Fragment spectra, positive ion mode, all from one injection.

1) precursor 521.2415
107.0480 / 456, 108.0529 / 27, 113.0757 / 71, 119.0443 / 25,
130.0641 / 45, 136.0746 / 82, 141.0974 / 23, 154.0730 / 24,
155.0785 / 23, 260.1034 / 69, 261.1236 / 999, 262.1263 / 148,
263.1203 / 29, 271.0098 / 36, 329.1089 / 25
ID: The ion is C28H33N4O6+. Likely class: Carboxylic acids and derivatives. Estimated probability 0.99. Retention 330 s.
Assigned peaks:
- 107.0480: C7H7O+
- 130.0641: C9H8N+
- 136.0746: C8H10NO+
- 261.1236: C14H17N2O3+

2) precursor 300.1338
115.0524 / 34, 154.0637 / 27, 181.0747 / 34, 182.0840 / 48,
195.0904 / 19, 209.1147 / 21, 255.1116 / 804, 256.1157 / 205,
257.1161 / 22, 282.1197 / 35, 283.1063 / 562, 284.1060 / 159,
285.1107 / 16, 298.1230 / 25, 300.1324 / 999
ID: The ion is C16H18N3O3+. Estimated probability 0.98. Retention 373 s.
Assigned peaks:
- 181.0747: C12H9N2+
- 255.1116: C15H15N2O2+ loss of CH3NO
- 283.1063: C16H15N2O3+ loss of NH3
- 300.1324: C16H18N3O3+ precursor

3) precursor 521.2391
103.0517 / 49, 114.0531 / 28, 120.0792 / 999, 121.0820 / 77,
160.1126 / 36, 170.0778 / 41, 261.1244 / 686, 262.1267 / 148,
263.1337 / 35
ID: The ion is C28H33N4O6+. Estimated probability 0.98. Retention 405 s.
Assigned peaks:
- 120.0792: C8H10N+

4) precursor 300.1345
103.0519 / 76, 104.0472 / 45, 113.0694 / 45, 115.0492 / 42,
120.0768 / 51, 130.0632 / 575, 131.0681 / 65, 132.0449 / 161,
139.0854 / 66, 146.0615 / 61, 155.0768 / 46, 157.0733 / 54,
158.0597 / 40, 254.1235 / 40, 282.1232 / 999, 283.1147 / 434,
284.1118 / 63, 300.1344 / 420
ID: Likely formula C16H17N3O3 ([M+H]+, ion C16H18N3O3+). Estimated probability 0.97. Retention 428 s.
Structure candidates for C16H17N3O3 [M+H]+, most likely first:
- O=C1C2CC3(O)c4ccccc4NC3N2C(=O)C2CCCN12: 0.48
- not listed: 0.52
Assigned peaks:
- 113.0694: C5H9N2O+
- 115.0492: C4H7N2O2+
- 120.0768: C3H10N3O2+
- 132.0449: C8H6NO+
- 139.0854: C7H11N2O+
- 282.1232: C16H16N3O2+ loss of H2O
- 300.1344: C16H18N3O3+ precursor

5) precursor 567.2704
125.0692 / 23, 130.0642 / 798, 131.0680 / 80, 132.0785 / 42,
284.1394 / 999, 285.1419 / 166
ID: The ion is C32H35N6O4+. Estimated probability 1.00. Retention 519 s.
Assigned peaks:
- 130.0642: C9H8N+

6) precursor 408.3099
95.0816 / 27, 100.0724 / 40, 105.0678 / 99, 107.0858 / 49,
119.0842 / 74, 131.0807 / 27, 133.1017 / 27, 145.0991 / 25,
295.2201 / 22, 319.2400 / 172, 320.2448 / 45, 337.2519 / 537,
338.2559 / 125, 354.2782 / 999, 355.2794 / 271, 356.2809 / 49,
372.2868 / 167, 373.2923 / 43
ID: Likely formula C24H41NO4 ([M+H]+, ion C24H42NO4+). Likely class: Steroids and steroid derivatives. Estimated probability 0.99. Retention 863 s.
Structure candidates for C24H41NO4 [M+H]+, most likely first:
- CC(CCC(N)=O)C1CCC2C3C(O)CC4CC(O)CCC4(C)C3CC(O)C12C: 0.17
- CC(CCC(N)=O)C1CCC2C3C(O)C(O)C4CC(O)CCC4(C)C3CCC12C (in silico): 0.03
- not listed: 0.80
Assigned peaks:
- 107.0858: C8H11+
- 119.0842: C9H11+
- 319.2400: C24H31+ loss of H11NO4
- 337.2519: C24H33O+ loss of H9NO3
- 354.2782: C24H36NO+ loss of 3 H2O
- 372.2868: C24H38NO2+ loss of 2 H2O

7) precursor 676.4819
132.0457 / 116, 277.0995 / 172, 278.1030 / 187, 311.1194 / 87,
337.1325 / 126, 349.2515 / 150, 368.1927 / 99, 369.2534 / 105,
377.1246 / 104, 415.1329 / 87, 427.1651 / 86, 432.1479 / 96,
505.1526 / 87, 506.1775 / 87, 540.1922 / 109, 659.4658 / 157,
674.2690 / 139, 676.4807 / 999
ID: Unknown. Retention 967 s.

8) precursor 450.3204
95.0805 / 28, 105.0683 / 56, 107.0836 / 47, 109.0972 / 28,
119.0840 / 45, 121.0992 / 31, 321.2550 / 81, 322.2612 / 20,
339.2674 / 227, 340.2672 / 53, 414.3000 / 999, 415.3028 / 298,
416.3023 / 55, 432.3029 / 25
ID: The ion is C26H44NO5+. May be an in-source fragment. Estimated probability 1.00. Retention 1037 s.
Assigned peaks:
- 105.0683: C8H9+
- 119.0840: C9H11+
- 321.2550: C24H33+
- 339.2674: C24H35O+
- 414.3000: C26H40NO3+ loss of 2 H2O

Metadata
Organism: Streptomyces
MS platform: micrOTOF-Q II
Material: bacterial culture extract
Insecticidal activity class: C
Medium: A1 liquid medium
Setting: deep sea
Method: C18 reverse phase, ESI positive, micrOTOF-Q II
Extract: ethyl acetate
Project: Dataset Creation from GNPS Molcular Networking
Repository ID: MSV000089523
